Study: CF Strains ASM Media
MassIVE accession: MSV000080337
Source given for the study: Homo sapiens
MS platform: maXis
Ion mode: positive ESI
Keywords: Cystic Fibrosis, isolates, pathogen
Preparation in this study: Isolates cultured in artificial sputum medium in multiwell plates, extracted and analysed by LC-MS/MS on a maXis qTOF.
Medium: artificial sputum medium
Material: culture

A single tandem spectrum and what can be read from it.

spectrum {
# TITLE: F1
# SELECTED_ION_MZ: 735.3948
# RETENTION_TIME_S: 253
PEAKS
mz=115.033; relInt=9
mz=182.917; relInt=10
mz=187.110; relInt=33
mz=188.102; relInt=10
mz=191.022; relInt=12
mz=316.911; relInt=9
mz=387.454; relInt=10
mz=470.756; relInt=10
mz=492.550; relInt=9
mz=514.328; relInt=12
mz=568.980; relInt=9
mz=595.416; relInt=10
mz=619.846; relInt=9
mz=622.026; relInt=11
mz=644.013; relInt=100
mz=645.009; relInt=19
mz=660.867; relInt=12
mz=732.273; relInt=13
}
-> Unassigned.
